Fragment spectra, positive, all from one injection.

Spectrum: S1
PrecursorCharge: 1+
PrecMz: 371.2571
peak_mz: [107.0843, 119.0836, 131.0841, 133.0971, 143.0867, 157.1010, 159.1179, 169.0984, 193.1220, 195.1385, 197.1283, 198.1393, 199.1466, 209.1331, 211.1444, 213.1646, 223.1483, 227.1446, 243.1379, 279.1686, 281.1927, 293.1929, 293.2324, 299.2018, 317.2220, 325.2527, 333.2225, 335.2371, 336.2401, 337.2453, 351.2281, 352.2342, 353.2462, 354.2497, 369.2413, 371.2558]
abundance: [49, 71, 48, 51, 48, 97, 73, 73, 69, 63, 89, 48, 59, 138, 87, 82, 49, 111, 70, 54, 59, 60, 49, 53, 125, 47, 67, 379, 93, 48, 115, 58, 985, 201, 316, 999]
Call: The ion is C24H35O3+. May be an in-source fragment. Elutes at 4.5 min.
Peaks:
  107.0843 = C8H11+
  119.0836 = C9H11+
  131.0841 = C10H11+
  157.1010 = C12H13+
  169.0984 = C13H13+
  193.1220 = C12H17O2+
  195.1385 = C12H19O2+
  199.1466 = C15H19+
  209.1331 = C16H17+
  213.1646 = C16H21+
  223.1483 = C17H19+
  243.1379 = C16H19O2+
  299.2018 = C20H27O2+
  317.2220 = C24H29+
  325.2527 = C23H33O+
  335.2371 = C24H31O+
  353.2462 = C24H33O2+
  371.2558 = precursor

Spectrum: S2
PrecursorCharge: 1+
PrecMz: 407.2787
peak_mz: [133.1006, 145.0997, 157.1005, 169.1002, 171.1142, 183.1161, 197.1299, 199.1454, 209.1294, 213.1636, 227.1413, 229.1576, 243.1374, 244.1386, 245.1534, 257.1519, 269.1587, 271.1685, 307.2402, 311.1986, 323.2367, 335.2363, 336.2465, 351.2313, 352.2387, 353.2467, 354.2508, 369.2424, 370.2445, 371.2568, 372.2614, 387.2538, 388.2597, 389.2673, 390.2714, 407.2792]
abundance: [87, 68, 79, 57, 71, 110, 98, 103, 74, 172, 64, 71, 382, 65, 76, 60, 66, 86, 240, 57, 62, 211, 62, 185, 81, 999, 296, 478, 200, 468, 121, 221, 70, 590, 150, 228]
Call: The ion is C24H39O5+. Elutes at 4.5 min.
Peaks:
  133.1006 = C10H13+
  145.0997 = C11H13+
  157.1005 = C12H13+
  169.1002 = C13H13+
  171.1142 = C13H15+
  183.1161 = C14H15+
  197.1299 = C15H17+
  199.1454 = C15H19+
  209.1294 = C16H17+
  213.1636 = C16H21+
  229.1576 = C16H21O+
  245.1534 = C16H21O2+
  307.2402 = C23H31+
  311.1986 = C21H27O2+
  323.2367 = C23H31O+
  335.2363 = C24H31O+
  353.2467 = C24H33O2+
  371.2568 = C24H35O3+
  389.2673 = C24H37O4+
  407.2792 = precursor

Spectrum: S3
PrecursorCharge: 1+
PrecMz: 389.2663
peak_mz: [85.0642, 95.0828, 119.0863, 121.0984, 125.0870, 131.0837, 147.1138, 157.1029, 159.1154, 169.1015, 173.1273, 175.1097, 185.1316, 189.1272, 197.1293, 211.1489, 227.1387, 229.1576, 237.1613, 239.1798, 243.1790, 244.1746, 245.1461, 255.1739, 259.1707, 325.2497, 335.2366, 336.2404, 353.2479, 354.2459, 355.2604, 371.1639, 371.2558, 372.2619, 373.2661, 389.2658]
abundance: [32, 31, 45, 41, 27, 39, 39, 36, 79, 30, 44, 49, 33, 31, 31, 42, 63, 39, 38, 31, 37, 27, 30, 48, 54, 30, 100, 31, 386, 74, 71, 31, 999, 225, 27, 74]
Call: The ion is C24H37O4+. Likely class: Steroids and steroid derivatives. Elutes at 4.7 min.
Peaks:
  119.0863 = C9H11+
  159.1154 = C12H15+
  175.1097 = C12H15O+
  211.1489 = C16H19+
  255.1739 = C18H23O+
  259.1707 = C17H23O2+
  335.2366 = C24H31O+
  353.2479 = C24H33O2+
  371.2558 = C24H35O3+
  389.2658 = precursor

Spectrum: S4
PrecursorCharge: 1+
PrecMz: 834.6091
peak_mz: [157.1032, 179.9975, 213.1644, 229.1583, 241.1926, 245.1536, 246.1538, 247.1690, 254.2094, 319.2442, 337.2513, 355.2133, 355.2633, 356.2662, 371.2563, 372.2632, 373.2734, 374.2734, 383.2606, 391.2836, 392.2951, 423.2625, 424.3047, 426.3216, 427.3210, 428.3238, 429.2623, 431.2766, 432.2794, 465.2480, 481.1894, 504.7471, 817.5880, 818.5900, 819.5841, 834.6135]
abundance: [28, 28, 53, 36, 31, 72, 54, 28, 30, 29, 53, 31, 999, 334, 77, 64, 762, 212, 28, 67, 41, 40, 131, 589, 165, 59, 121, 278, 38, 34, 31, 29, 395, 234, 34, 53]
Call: The ion is C48H84NO10+. Likely class: Steroids and steroid derivatives. Elutes at 4.8 min.
Peaks:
  213.1644 = C16H21+
  245.1536 = C16H21O2+
  337.2513 = C24H33O+
  355.2633 = C24H35O2+
  371.2563 = C24H35O3+
  373.2734 = C24H37O3+
  391.2836 = C24H39O4+
  424.3047 = C24H42NO5+
  426.3216 = C24H44NO5+
  431.2766 = C26H39O5+
  834.6135 = precursor

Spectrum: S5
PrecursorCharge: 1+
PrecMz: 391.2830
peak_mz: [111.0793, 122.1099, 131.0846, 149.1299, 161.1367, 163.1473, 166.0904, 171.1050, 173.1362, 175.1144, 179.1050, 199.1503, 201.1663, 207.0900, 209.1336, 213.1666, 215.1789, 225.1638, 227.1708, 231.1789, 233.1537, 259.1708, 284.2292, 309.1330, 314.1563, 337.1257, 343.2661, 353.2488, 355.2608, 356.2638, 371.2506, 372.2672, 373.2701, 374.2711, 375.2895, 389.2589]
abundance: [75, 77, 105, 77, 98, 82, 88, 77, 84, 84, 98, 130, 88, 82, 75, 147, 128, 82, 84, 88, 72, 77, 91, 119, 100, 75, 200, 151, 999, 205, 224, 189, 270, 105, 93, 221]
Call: The ion is C24H39O4+. Elutes at 4.8 min.
Peaks:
  111.0793 = C7H11O+
  131.0846 = C10H11+
  149.1299 = C11H17+
  163.1473 = C12H19+
  179.1050 = C11H15O2+
  209.1336 = C16H17+
  215.1789 = C16H23+
  233.1537 = C15H21O2+
  355.2608 = C24H35O2+
  373.2701 = C24H37O3+

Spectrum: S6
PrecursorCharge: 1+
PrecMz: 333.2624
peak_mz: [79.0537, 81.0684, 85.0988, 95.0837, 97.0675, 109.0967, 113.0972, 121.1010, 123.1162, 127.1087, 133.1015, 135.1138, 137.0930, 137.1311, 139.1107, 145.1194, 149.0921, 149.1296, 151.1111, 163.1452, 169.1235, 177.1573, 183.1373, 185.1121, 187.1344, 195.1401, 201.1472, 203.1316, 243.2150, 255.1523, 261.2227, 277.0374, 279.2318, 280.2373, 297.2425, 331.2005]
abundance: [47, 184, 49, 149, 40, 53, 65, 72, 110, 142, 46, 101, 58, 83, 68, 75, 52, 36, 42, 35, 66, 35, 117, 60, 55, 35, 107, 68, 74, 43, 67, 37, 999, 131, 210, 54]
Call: Ion C18H37O5+, likely [M+H]+ of C18H36O5; structure open. Elutes at 4.9 min.
Peaks:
  79.0537 = C6H7+
  81.0684 = C6H9+
  85.0988 = C6H13+
  95.0837 = C7H11+
  113.0972 = C7H13O+
  121.1010 = C9H13+
  123.1162 = C9H15+
  133.1015 = C10H13+
  137.1311 = C10H17+
  139.1107 = C9H15O+
  151.1111 = C10H15O+
  183.1373 = C11H19O2+
  201.1472 = C11H21O3+
  261.2227 = C18H29O+
  279.2318 = C18H31O2+
  297.2425 = C18H33O3+
Chance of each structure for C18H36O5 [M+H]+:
  10,11,12-trihydroxyoctadecanoic acid, CCCCCCC(O)C(O)C(O)CCCCCCCCC(=O)O, p=0.09
  9,11,12-trihydroxyoctadecanoic acid, CCCCCCC(O)C(O)CC(O)CCCCCCCC(=O)O, p=0.04
  9,10,12-trihydroxyoctadecanoic acid, CCCCCCC(O)CC(O)C(O)CCCCCCCC(=O)O, p=0.04
  Isophloionolic acid, O=C(O)CCCCCCCC(O)C(O)CCCCCCCCO, p=0.03
  other, p=0.80

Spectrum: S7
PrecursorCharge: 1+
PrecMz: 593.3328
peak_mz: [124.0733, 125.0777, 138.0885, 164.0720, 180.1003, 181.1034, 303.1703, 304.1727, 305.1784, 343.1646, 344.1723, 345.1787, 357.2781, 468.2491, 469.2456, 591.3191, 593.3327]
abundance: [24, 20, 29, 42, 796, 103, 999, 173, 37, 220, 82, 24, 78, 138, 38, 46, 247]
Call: Ion C33H45N4O6+, likely [M+H]+ of C33H44N4O6; structure open. Likely class: Tetrapyrroles and derivatives. Elutes at 4.9 min.
Peaks:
  180.1003 = C10H14NO2+
  344.1723 = C22H22N3O+
  357.2781 = C24H37O2+
  593.3327 = precursor
Chance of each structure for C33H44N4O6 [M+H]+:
  Urobilinogen, CCC1=C(C)C(Cc2[nH]c(Cc3[nH]c(CC4NC(=O)C(C)=C4CC)c(C)c3CCC(=O)O)c(CCC(=O)O)c2C)NC1=O, p=0.47
  CCC1=C(C)C(Cc2[nH]c(Cc3[nH]c(CC4NC(=O)C(CC)=C4C)c(C)c3CCC(=O)O)c(CCC(=O)O)c2C)NC1=O, p=0.14
  other, p=0.39

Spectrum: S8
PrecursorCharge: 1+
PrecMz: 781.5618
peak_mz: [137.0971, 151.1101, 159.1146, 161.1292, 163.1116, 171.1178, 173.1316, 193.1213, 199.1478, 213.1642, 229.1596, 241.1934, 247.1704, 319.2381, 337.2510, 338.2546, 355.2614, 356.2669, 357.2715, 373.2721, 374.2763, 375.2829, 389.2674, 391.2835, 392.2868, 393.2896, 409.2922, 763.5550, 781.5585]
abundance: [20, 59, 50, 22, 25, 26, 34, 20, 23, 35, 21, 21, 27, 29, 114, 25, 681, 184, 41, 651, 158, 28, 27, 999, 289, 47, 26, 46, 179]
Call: The ion is C48H77O8+. Likely class: Steroids and steroid derivatives. Elutes at 5.0 min.
Peaks:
  151.1101 = C10H15O+
  159.1146 = C12H15+
  337.2510 = C24H33O+
  355.2614 = C24H35O2+
  373.2721 = C24H37O3+
  391.2835 = C24H39O4+
  763.5550 = C48H75O7+
  781.5585 = precursor

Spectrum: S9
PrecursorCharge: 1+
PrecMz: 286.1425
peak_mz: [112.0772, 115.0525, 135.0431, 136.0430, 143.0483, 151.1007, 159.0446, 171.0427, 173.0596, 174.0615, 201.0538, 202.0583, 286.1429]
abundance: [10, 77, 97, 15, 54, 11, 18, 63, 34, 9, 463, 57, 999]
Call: Level 2: Piperine | C17H19NO3 | [M+H]+ | O=C(C=CC=Cc1ccc2c(c1)OCO2)N1CCCCC1. Compound class: Alkaloids and derivatives. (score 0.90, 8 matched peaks). Elutes at 5.1 min.
Peaks:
  115.0525 = C9H7+
  135.0431 = C8H7O2+
  143.0483 = C10H7O+
  159.0446 = C10H7O2+
  171.0427 = C11H7O2+
  173.0596 = C11H9O2+
  201.0538 = C12H9O3+
  286.1429 = precursor

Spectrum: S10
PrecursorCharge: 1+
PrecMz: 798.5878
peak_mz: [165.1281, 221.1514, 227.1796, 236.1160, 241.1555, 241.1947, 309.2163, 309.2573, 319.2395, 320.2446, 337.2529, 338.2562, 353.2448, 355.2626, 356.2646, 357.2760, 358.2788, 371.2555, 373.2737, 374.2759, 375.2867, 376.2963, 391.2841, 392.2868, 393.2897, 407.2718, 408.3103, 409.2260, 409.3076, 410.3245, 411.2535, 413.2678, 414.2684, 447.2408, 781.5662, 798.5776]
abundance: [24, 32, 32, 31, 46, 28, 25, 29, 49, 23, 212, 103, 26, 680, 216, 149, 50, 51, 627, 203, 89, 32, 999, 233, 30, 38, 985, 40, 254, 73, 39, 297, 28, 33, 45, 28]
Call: The ion is C48H80NO8+. Another ion of the same compound would help confirm this. Elutes at 5.1 min.
Peaks:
  241.1555 = C17H21O+
  319.2395 = C24H31+
  355.2626 = C24H35O2+
  357.2760 = C24H37O2+
  371.2555 = C24H35O3+
  373.2737 = C24H37O3+
  375.2867 = C24H39O3+
  391.2841 = C24H39O4+
  408.3103 = C24H42NO4+
  409.3076 = C28H41O2+
  410.3245 = C24H44NO4+
  413.2678 = C26H37O4+
  798.5776 = precursor

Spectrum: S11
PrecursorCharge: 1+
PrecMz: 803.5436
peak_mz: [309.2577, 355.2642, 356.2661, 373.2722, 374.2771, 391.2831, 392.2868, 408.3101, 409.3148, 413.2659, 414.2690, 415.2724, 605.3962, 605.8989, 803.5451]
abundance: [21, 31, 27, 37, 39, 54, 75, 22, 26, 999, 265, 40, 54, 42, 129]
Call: The ion is C48H76NaO8+. Likely class: Steroids and steroid derivatives. Elutes at 5.2 min.

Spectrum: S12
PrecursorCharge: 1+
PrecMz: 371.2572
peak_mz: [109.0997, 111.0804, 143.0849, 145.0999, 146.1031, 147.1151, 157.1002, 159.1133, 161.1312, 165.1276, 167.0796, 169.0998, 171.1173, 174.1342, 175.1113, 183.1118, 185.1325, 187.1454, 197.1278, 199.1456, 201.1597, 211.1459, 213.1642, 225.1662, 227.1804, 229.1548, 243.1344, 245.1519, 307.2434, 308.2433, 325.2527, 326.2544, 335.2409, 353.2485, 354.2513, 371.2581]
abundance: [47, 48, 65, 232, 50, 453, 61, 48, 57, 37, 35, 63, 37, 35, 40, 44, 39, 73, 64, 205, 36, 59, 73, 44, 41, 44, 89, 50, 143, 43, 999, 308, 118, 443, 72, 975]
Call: The ion is C24H35O3+. Likely class: Steroids and steroid derivatives. May be an in-source fragment. Elutes at 5.3 min.
Peaks:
  109.0997 = C8H13+
  111.0804 = C7H11O+
  143.0849 = C11H11+
  145.0999 = C11H13+
  147.1151 = C11H15+
  157.1002 = C12H13+
  161.1312 = C12H17+
  169.0998 = C13H13+
  175.1113 = C12H15O+
  187.1454 = C14H19+
  199.1456 = C15H19+
  211.1459 = C16H19+
  213.1642 = C16H21+
  227.1804 = C17H23+
  229.1548 = C16H21O+
  243.1344 = C16H19O2+
  245.1519 = C16H21O2+
  307.2434 = C23H31+
  325.2527 = C23H33O+
  353.2485 = C24H33O2+
  371.2581 = precursor

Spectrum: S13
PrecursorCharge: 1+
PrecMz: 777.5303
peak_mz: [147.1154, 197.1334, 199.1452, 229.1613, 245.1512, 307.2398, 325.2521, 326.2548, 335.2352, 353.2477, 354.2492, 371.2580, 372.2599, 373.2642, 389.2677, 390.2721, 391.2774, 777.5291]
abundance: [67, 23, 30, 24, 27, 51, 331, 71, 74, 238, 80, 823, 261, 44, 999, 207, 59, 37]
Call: The ion is C48H73O8+. Likely class: Steroids and steroid derivatives. Elutes at 5.3 min.
Peaks:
  147.1154 = C11H15+
  307.2398 = C23H31+
  325.2521 = C23H33O+
  335.2352 = C24H31O+
  371.2580 = C24H35O3+
  389.2677 = C24H37O4+
  777.5291 = precursor

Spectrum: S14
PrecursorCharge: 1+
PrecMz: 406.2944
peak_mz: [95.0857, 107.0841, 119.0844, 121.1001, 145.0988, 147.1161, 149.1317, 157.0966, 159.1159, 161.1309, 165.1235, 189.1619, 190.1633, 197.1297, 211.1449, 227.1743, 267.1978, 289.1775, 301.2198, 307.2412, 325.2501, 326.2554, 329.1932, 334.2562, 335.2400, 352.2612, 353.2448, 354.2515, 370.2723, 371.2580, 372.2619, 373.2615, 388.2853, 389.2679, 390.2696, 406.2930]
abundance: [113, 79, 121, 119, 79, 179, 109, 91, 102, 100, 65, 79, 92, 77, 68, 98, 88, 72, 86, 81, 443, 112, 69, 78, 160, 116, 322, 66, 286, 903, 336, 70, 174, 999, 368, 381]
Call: The ion is C24H40NO4+. Likely class: Steroids and steroid derivatives. Elutes at 5.3 min.
Peaks:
  95.0857 = C7H11+
  107.0841 = C8H11+
  119.0844 = C9H11+
  121.1001 = C9H13+
  145.0988 = C11H13+
  147.1161 = C11H15+
  149.1317 = C11H17+
  159.1159 = C12H15+
  161.1309 = C12H17+
  189.1619 = C14H21+
  197.1297 = C15H17+
  211.1449 = C16H19+
  289.1775 = C18H25O3+
  307.2412 = C23H31+
  325.2501 = C23H33O+
  352.2612 = C24H34NO+
  353.2448 = C24H33O2+
  370.2723 = C24H36NO2+
  371.2580 = C24H35O3+
  388.2853 = C24H38NO3+
  389.2679 = C24H37O4+
  406.2930 = precursor

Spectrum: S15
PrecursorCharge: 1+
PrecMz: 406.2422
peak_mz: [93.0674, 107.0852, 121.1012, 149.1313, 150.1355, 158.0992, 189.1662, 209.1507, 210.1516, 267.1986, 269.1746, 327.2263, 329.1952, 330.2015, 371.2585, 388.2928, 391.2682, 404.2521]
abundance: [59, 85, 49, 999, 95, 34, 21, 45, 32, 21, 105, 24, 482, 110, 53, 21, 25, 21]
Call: Ion C19H36NO8+, likely [M+NH4]+ of C19H32O8; structure open. Elutes at 5.3 min.
Peaks:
  107.0852 = C8H11+
  121.1012 = C9H13+
  149.1313 = C11H17+
  209.1507 = C13H21O2+
  269.1746 = C15H25O4+
  329.1952 = C17H29O6+

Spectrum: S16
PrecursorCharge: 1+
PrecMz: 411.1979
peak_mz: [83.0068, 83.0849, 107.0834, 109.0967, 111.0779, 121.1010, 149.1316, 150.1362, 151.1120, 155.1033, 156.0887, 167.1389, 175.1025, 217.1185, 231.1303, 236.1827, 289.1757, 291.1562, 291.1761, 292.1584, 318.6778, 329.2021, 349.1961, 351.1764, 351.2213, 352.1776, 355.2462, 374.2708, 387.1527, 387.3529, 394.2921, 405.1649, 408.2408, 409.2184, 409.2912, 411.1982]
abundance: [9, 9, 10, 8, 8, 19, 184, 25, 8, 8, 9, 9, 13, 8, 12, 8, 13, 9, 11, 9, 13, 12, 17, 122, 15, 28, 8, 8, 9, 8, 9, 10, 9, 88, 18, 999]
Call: Ion C19H32NaO8+, likely [M+Na]+ of C19H32O8; structure open. Likely class: Carboxylic acids and derivatives. Elutes at 5.3 min.
Peaks:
  83.0849 = C6H11+
  111.0779 = C5H12NaO+
  121.1010 = C9H13+
  149.1316 = C11H17+
  151.1120 = C10H15O+
  155.1033 = C7H16NaO2+
  167.1389 = C9H20NaO+
  217.1185 = C12H18NaO2+
  291.1761 = C14H27O6+
  349.1961 = C18H30NaO5+
  351.1764 = C17H28NaO6+
  411.1982 = precursor

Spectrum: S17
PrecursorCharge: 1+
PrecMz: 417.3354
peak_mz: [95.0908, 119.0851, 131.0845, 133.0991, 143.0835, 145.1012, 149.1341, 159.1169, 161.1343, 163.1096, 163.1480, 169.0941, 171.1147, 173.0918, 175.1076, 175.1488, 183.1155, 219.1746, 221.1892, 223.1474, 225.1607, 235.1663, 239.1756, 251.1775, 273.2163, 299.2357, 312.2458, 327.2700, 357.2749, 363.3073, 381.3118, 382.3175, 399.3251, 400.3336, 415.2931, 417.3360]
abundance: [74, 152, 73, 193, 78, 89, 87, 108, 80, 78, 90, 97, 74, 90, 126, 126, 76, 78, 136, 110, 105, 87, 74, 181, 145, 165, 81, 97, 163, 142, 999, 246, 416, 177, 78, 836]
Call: The ion is C27H45O3+. Likely class: Steroids and steroid derivatives. Elutes at 5.4 min.
Peaks:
  119.0851 = C9H11+
  131.0845 = C10H11+
  133.0991 = C10H13+
  143.0835 = C11H11+
  145.1012 = C11H13+
  159.1169 = C12H15+
  163.1096 = C11H15O+
  163.1480 = C12H19+
  171.1147 = C13H15+
  175.1488 = C13H19+
  183.1155 = C14H15+
  219.1746 = C15H23O+
  221.1892 = C15H25O+
  223.1474 = C17H19+
  225.1607 = C17H21+
  235.1663 = C15H23O2+
  299.2357 = C21H31O+
  327.2700 = C23H35O+
  357.2749 = C24H37O2+
  381.3118 = C27H41O+
  399.3251 = C27H43O2+
  417.3360 = precursor

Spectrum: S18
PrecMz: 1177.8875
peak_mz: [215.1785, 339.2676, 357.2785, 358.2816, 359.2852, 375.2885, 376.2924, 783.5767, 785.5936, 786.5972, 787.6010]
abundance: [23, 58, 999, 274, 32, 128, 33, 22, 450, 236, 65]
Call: Unassigned. Elutes at 5.5 min.

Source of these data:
Sample origin: Homo sapiens
MS platform: maXis
Study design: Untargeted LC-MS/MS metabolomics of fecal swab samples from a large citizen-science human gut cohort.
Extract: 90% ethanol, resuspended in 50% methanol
Material: feces
Clinical group: unhealthy (not otherwise specified)
Data set: AmericanGut3K dataset
